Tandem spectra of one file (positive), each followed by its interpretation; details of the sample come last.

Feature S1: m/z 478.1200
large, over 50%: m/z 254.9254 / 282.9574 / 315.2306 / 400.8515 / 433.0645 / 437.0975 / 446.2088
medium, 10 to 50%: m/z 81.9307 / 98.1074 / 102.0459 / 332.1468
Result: No confident match or formula. Retention time: 7.9 min.

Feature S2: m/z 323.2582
large, over 50%: m/z 323.2584 [precursor]
medium, 10 to 50%: m/z 95.0860 [C7H11+] / 107.0859 [C8H11+] / 151.1123 [C10H15O+] / 179.1434 [C12H19O+] / 305.2479 [C20H33O2+ (H2O lost)]
small, up to 10%: m/z 55.0549 [C4H7+] / 67.0548 [C5H7+] / 69.0703 [C5H9+] / 81.0702 [C6H9+] / 83.0858 [C6H11+] / 93.0699 [C7H9+] / 97.1012 [C7H13+] / 109.1014 [C8H13+] / 119.0859 [C9H11+] / 121.1012 [C9H13+] / 123.0805 [C8H11O+] / 135.1169 [C10H15+] / 139.1119 [C9H15O+] / 145.1016 [C11H13+] / 147.1165 [C11H15+] / 149.1329 [C11H17+] / 163.1481 [C12H19+] / 167.1436 [C11H19O+] / 265.1794 [C16H25O3+ (C4H10 lost)] / 266.1826 / 276.8551 / 277.2515
Result: Ion C20H35O3+, likely [M+H]+ of C20H34O3; structure open. Class: Hydroxy acids and derivatives. Confidence 0.85. Retention time: 8.0 min.
Chance of each structure for C20H34O3 [M+H]+: CCCc1oc(CCCCCCCCCCC(=O)O)c(C)c1C: 19% | CCCCCc1oc(CCCCCCCCC(=O)O)c(C)c1C: 10% | other: 71%

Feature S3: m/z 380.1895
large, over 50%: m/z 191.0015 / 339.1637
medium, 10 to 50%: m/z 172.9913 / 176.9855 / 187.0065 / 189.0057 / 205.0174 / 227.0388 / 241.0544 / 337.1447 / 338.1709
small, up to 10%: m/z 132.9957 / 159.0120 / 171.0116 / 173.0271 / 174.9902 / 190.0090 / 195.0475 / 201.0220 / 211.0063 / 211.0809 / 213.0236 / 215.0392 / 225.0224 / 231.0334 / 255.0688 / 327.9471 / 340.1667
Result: Unknown. Retention time: 8.0 min.

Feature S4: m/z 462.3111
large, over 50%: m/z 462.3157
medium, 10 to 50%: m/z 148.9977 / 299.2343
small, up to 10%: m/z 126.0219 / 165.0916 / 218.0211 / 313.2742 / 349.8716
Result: Unassigned. Retention time: 8.0 min.

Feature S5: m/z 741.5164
large, over 50%: m/z 86.0968 [C5H12N+]
medium, 10 to 50%: m/z 116.0707 [C5H10NO2+] / 120.0810 [C8H10N+]
small, up to 10%: m/z 59.0496 [C3H7O+] / 211.0974 / 318.0639 / 423.5101 / 461.3799 [C33H49O+]
Result: Ion C42H69N4O7+, likely [M+H]+ of C42H68N4O7; structure open. Confidence 0.92. Retention time: 8.0 min.

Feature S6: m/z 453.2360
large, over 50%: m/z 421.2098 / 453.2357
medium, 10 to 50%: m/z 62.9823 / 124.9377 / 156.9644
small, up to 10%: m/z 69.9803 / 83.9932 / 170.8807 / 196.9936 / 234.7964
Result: No confident match or formula. Retention time: 8.0 min.

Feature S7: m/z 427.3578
large, over 50%: m/z 165.0914 [C10H13O2+]
medium, 10 to 50%: m/z 69.0704 [C5H9+] / 83.0858 [C6H11+] / 205.1228 [C13H17O2+]
small, up to 10%: m/z 55.0548 / 57.0704 [C4H9+] / 71.0859 [C5H11+] / 81.0702 [C6H9+] / 95.0858 [C7H11+] / 97.1015 [C7H13+] / 109.1015 [C8H13+] / 111.1172 [C8H15+] / 149.0965 [C10H13O+] / 163.1119 [C11H15O+] / 166.0948 / 175.1124 / 177.0914 [C11H13O2+] / 189.0915 / 191.1071 [C12H15O2+] / 203.1069 [C13H15O2+] / 219.1403 / 427.3576 [precursor]
Result: Ion formula C29H47O2+; adduct and structure open. Class: Prenol lipids. Confidence 0.99. Retention time: 8.0 min.

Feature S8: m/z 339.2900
large, over 50%: m/z 339.2902 [precursor]
medium, 10 to 50%: m/z 55.0549 [C4H7+] / 57.0341 [C3H5O+] / 57.0705 [C4H9+] / 67.0547 [C5H7+] / 69.0704 [C5H9+] / 71.0859 [C5H11+] / 81.0702 [C6H9+] / 83.0858 [C6H11+] / 85.1014 [C6H13+] / 93.0700 [C7H9+] / 95.0858 [C7H11+] / 97.1014 [C7H13+] / 107.0856 [C8H11+] / 109.1015 [C8H13+] / 121.1014 [C9H13+] / 135.1171 [C10H15+] / 191.0014
small, up to 10%: m/z 79.0544 [C6H7+] / 97.0649 [C6H9O+] / 111.0806 [C7H11O+] / 111.1169 [C8H15+] / 123.1171 [C9H15+] / 149.1329 [C11H17+] / 159.0113 / 176.9855 / 187.0064 / 205.0167
Result: Ion C21H39O3+, likely [M+H-H2O]+ of C21H40O4; structure open. Class: Glycerolipids. Confidence 0.96. Retention time: 8.1 min.

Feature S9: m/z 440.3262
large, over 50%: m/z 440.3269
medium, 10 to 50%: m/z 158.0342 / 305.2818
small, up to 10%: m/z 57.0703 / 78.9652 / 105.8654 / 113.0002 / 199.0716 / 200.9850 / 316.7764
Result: No confident match or formula. Retention time: 8.1 min.

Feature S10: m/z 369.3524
large, over 50%: m/z 95.0857 [C7H11+] / 369.3527 [precursor]
medium, 10 to 50%: m/z 81.0704 [C6H9+] / 83.0858 [C6H11+] / 107.0856 [C8H11+] / 109.1014 [C8H13+] / 121.1015 [C9H13+] / 123.1172 [C9H15+] / 135.1173 [C10H15+] / 147.1169 [C11H15+] / 149.1330 [C11H17+] / 161.1331 [C12H17+] / 163.1479 [C12H19+] / 175.1489 [C13H19+] / 189.1640 [C14H21+] / 203.1805 [C15H23+] / 205.1954 [C15H25+] / 287.2745 [C21H35+ (C6H10 lost)]
small, up to 10%: m/z 67.0547 [C5H7+] / 69.0704 [C5H9+] / 86.0965 / 93.0700 [C7H9+] / 97.1012 [C7H13+] / 111.1174 [C8H15+] / 133.1005 [C10H13+] / 137.1323 [C10H17+] / 229.1945 / 302.9945
Result: The ion is best explained as C27H45+. Retention time: 8.2 min.

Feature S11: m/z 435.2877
large, over 50%: m/z 113.0001 [CH6O4P+] / 169.0264 [C4H10O5P+]
medium, 10 to 50%: m/z 81.0702 [C6H9+] / 95.0858 [C7H11+]
small, up to 10%: m/z 57.0340 / 67.0548 [C5H7+] / 69.0703 [C5H9+] / 83.0858 [C6H11+] / 97.1014 [C7H13+] / 109.1012 [C8H13+] / 123.1171 / 145.0165 / 174.9890 / 187.0370 [C4H12O6P+] / 189.0068 / 288.3168 / 331.1777 / 349.1890
Result: Ion C22H44O6P+, likely [M+H]+ of C22H43O6P; structure open. Confidence 0.97. Retention time: 8.2 min.
Chance of each structure for C22H43O6P [M+H]+: CCCCCCCCC=CCCCCCCC=COCC(O)COP(=O)(O)OC (in silico): 15% | other: 85%

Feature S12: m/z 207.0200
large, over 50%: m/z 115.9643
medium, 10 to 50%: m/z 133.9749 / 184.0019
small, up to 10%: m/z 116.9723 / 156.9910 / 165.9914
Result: No confident match or formula. Retention time: 8.2 min.

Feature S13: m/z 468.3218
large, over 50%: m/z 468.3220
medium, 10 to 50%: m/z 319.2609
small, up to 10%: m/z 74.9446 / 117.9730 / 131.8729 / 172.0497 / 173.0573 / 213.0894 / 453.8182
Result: Unknown. Retention time: 8.2 min.

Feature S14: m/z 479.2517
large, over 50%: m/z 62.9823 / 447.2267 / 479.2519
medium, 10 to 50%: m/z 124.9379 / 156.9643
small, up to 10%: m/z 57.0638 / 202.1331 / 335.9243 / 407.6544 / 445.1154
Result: Unknown. Retention time: 8.2 min.

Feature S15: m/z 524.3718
large, over 50%: m/z 104.1072 [C5H14NO+] / 184.0737 [C5H15NO4P+]
medium, 10 to 50%: m/z 86.0966 [C5H12N+]
small, up to 10%: m/z 59.0497 [C3H7O+] / 60.0815 [C3H10N+] / 104.8794 / 123.0711 / 124.9995 [C2H6O4P+] / 155.0106 [C3H8O5P+] / 174.1822 / 183.8761 / 382.8743 / 524.3710 [precursor]
Result: Fragments are those of a lysophosphatidylcholine. Mass fits LPC 18:0, C26H54NO7P, as [M+H]+. Retention time: 8.3 min.

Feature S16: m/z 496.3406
large, over 50%: m/z 104.1073 [C5H14NO+] / 184.0737 [C5H15NO4P+]
medium, 10 to 50%: m/z 86.0968 [C5H12N+]
small, up to 10%: m/z 62.9821 / 125.0009 / 150.0332 / 155.0114 [C3H8O5P+] / 156.9647 / 196.8749 / 243.7985 / 251.0634 / 455.2472 / 478.3275 / 496.3408 [precursor]
Result: Level 3: LPC 16:0 | C24H50NO7P | [M+H]+. Retention time: 8.3 min.

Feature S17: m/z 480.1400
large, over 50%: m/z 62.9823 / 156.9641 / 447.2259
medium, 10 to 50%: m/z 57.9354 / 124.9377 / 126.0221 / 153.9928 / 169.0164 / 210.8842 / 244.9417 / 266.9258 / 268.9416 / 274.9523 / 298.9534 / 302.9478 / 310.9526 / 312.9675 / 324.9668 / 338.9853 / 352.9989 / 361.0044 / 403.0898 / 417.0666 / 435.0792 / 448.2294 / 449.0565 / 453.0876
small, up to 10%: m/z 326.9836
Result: No annotation. Retention time: 8.3 min.

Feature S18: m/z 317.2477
large, over 50%: m/z 317.2466 [precursor]
medium, 10 to 50%: m/z 81.0706 [C6H9+] / 93.0700 [C7H9+] / 95.0857 [C7H11+] / 105.0702 [C8H9+] / 109.1015 [C8H13+] / 117.9598 / 119.0858 [C9H11+] / 121.1016 [C9H13+] / 133.1013 [C10H13+] / 135.1172 [C10H15+] / 147.1174 [C11H15+] / 161.1325 [C12H17+] / 189.1655 / 285.2214 [C20H29O+ (CH4O lost)]
small, up to 10%: m/z 67.0546 [C5H7+] / 69.0702 [C5H9+] / 91.0547 [C7H7+] / 107.0860 [C8H11+] / 115.9642 / 123.1176 [C9H15+] / 131.0863 [C10H11+] / 159.1180 [C12H15+] / 173.1332 [C13H17+] / 175.1485 [C13H19+] / 187.1477 [C14H19+] / 267.2108 [C20H27+ (CH6O2 lost)] / 278.2191
Result: Ion formula C21H33O2+; adduct and structure open. Confidence 1.00. Retention time: 8.4 min.

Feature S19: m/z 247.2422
large, over 50%: m/z 121.1015 [C9H13+] / 124.0872 / 247.2426 [precursor]
medium, 10 to 50%: m/z 67.0547 [C5H7+] / 79.0546 [C6H7+] / 81.0702 [C6H9+] / 93.0701 [C7H9+] / 95.0857 [C7H11+] / 107.0858 [C8H11+] / 109.1014 [C8H13+] / 135.1171 [C10H15+] / 149.1328 [C11H17+ (C7H14 lost)] / 163.1485 [C12H19+ (C6H12 lost)] / 177.1644 [C13H21+ (C5H10 lost)] / 191.1795 [C14H23+ (C4H8 lost)]
small, up to 10%: m/z 55.0547 [C4H7+] / 57.0704 [C4H9+] / 69.0702 [C5H9+] / 71.0861 / 83.0860 [C6H11+] / 97.1013 [C7H13+] / 122.1048 / 123.1171 [C9H15+] / 137.1329 [C10H17+] / 148.0873 / 151.1485 [C11H19+ (C7H12 lost)] / 165.1644 [C12H21+ (C6H10 lost)] / 205.1954 [C15H25+ (C3H6 lost)]
Result: Ion formula C18H31+; adduct and structure open. Confidence 1.00. Retention time: 8.4 min.

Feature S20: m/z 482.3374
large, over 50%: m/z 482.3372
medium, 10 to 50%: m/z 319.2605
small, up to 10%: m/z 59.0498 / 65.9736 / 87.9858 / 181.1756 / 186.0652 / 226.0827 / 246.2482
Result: No confident match or formula. Retention time: 8.5 min.

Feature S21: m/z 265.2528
large, over 50%: m/z 69.0703 [C5H9+] / 83.0859 [C6H11+] / 95.0858 [C7H11+] / 265.2530 [precursor]
medium, 10 to 50%: m/z 55.0548 [C4H7+] / 57.0704 [C4H9+] / 67.0547 [C5H7+] / 81.0701 [C6H9+] / 93.0700 [C7H9+] / 97.1015 [C7H13+] / 107.0860 [C8H11+] / 109.1016 [C8H13+] / 111.1173 [C8H15+] / 121.1013 [C9H13+] / 123.1167 [C9H15+] / 135.1171 [C10H15+] / 149.1326 [C11H17+] / 247.2420 [C18H31+ (H2O lost)]
small, up to 10%: m/z 57.0340 [C3H5O+] / 71.0860 [C5H11+] / 79.0545 [C6H7+] / 85.1014 [C6H13+] / 111.0811 [C7H11O+] / 137.1326 [C10H17+] / 153.1287 [C10H17O+] / 177.1644 [C13H21+ (C5H12O lost)] / 202.1083 / 204.9411
Result: C18H34O2, seen as [M+H-H2O]+: FA 18:1. Double-bond position and branching are not determined. (fatty acid). Retention time: 8.5 min.

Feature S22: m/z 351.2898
large, over 50%: m/z 351.2904 [precursor]
medium, 10 to 50%: m/z 95.0859 [C7H11+] / 107.0859 [C8H11+] / 179.1431 [C12H19O+] / 333.2797 [C22H37O2+ (H2O lost)]
small, up to 10%: m/z 69.0703 [C5H9+] / 81.0703 [C6H9+] / 97.1016 [C7H13+] / 135.1168 [C10H15+] / 163.1493 [C12H19+]
Result: Ion formula C22H39O3+; adduct and structure open. Confidence 1.00. Retention time: 8.5 min.

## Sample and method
Sample origin: Mus musculus
MS platform: Q Exactive
Run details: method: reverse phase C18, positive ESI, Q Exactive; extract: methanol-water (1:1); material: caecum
Study: ABX 3D Mouse Plates 1-16
